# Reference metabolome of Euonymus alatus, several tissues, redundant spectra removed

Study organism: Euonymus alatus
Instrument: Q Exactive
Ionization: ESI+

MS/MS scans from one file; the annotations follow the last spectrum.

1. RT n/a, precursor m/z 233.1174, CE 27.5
81.071; 191 C6H9+ (C8H8O3 lost)
91.055; 383 C7H7+ (C7H10O3 lost)
93.071; 329 C7H9+ (C7H8O3 lost)
105.070; 681 C8H9+ (C6H8O3 lost)
117.070; 304 C9H9+ (C5H8O3 lost)
119.050; 808 C8H7O+ (C6H10O2 lost)
119.086; 282 C9H11+ (C5H6O3 lost)
121.065; 269 C8H9O+ (C6H8O2 lost)
131.086; 414 C10H11+ (C4H6O3 lost)
145.065; 190 C10H9O+ (C4H8O2 lost)
145.101; 999 C11H13+ (C3H4O3 lost)
159.117; 632 C12H15+ (C2H2O3 lost)
169.101; 255 C13H13+ (CH2O2 + H2O lost)
173.096; 753 C12H13O+ (C2H4O2 lost)
187.112; 917 C13H15O+ (CH2O2 lost)
197.096; 198 C14H13O+ (2 H2O lost)
215.107; 832 C14H15O2+ (H2O lost)
233.117; 581 precursor
2. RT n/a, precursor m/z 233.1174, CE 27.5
67.055; 182 C5H7+ (C9H10O3 lost)
91.055; 329 C7H7+ (C7H10O3 lost)
93.071; 261 C7H9+ (C7H8O3 lost)
105.070; 551 C8H9+ (C6H8O3 lost)
117.070; 333 C9H9+ (C5H8O3 lost)
119.050; 374 C8H7O+ (C6H10O2 lost)
119.086; 219 C9H11+ (C5H6O3 lost)
121.065; 244 C8H9O+ (C6H8O2 lost)
131.086; 394 C10H11+ (C4H6O3 lost)
143.086; 185 C11H11+ (C3H6O3 lost)
145.065; 217 C10H9O+ (C4H8O2 lost)
145.101; 999 C11H13+ (C3H4O3 lost)
159.117; 547 C12H15+ (C2H2O3 lost)
169.101; 194 C13H13+ (CH2O2 + H2O lost)
173.096; 889 C12H13O+ (C2H4O2 lost)
187.112; 792 C13H15O+ (CH2O2 lost)
215.107; 574 C14H15O2+ (H2O lost)
233.117; 602 precursor
3. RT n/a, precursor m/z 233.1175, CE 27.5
79.055; 202 C6H7+ (C8H10O3 lost)
81.071; 200 C6H9+ (C8H8O3 lost)
91.055; 310 C7H7+ (C7H10O3 lost)
93.071; 260 C7H9+ (C7H8O3 lost)
105.070; 515 C8H9+ (C6H8O3 lost)
117.070; 269 C9H9+ (C5H8O3 lost)
119.050; 356 C8H7O+ (C6H10O2 lost)
119.086; 261 C9H11+ (C5H6O3 lost)
121.065; 208 C8H9O+ (C6H8O2 lost)
131.086; 321 C10H11+ (C4H6O3 lost)
145.065; 169 C10H9O+ (C4H8O2 lost)
145.101; 801 C11H13+ (C3H4O3 lost)
159.117; 434 C12H15+ (C2H2O3 lost)
163.112; 220 C11H15O+ (C3H2O2 lost)
173.097; 999 C12H13O+ (C2H4O2 lost)
187.112; 511 C13H15O+ (CH2O2 lost)
215.107; 445 C14H15O2+ (H2O lost)
233.117; 336 precursor
4. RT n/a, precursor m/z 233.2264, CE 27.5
55.055; 141 C4H7+ (C13H22 lost)
67.055; 940 C5H7+ (C12H22 lost)
69.071; 127 C5H9+ (C12H20 lost)
79.055; 232 C6H7+ (C11H22 lost)
81.071; 999 C6H9+ (C11H20 lost)
83.086; 96 C6H11+ (C11H18 lost)
91.055; 55 C7H7+ (C10H22 lost)
93.071; 265 C7H9+ (C10H20 lost)
95.086; 863 C7H11+ (C10H18 lost)
107.086; 155 C8H11+ (C9H18 lost)
109.102; 425 C8H13+ (C9H16 lost)
121.102; 270 C9H13+ (C8H16 lost)
123.117; 160 C9H15+ (C8H14 lost)
135.117; 223 C10H15+ (C7H14 lost)
137.133; 88 C10H17+ (C7H12 lost)
149.133; 89 C11H17+ (C6H12 lost)
163.148; 54 C12H19+ (C5H10 lost)
233.226; 751 precursor
5. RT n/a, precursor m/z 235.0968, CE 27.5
57.071; 87 C4H9+ (C9H6O4 lost)
91.055; 132 C7H7+ (C6H8O4 lost)
93.070; 83 C7H9+ (C6H6O4 lost)
128.062; 137 C10H8+•
129.070; 298 C10H9+ (C3H6O4 lost)
131.086; 91 C10H11+ (C3H4O4 lost)
144.057; 102 C10H8O+•
145.065; 133 C10H9O+ (C3H6O3 lost)
157.065; 222 C11H9O+ (C2H6O3 lost)
159.081; 229 C11H11O+ (C2H4O3 lost)
171.080; 79 C12H11O+ (CH2O2 + H2O lost)
173.060; 144 C11H9O2+ (C2H6O2 lost)
175.076; 152 C11H11O2+ (C2H4O2 lost)
187.076; 492 C12H11O2+ (CH4O2 lost)
190.063; 120 C11H10O3+•
199.076; 112 C13H11O2+ (2 H2O lost)
217.086; 158 C13H13O3+ (H2O lost)
235.097; 999 precursor

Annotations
1 (233.1174): The ion is C14H17O3+.
2 (233.1174): The ion is C14H17O3+. (p = 1.00)
3 (233.1175): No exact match. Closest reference: Leucodin, CC1=C2C(=O)CC(C)=C2C2OC(=O)C(C)C2CC1 ([M+H]+ 247.1329), shifted by -14.0157 (-CH2). 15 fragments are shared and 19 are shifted. Ion C14H17O3+, neutral C14H16O3. The formula is firmer than the structure.
4 (233.2264): The ion is C17H29+. (p = 1.00).
Possible structures for C17H30O [M+H-H2O]+ (probability): heptadeca-7,9,12-trien-6-ol, CCCCC=CCC=CC=CC(O)CCCCC 0.11; C=CCCCCCC(O)C=CC=CCCCCC (in silico) 0.04; none of these 0.85
5 (235.0968): The ion is C13H15O4+.
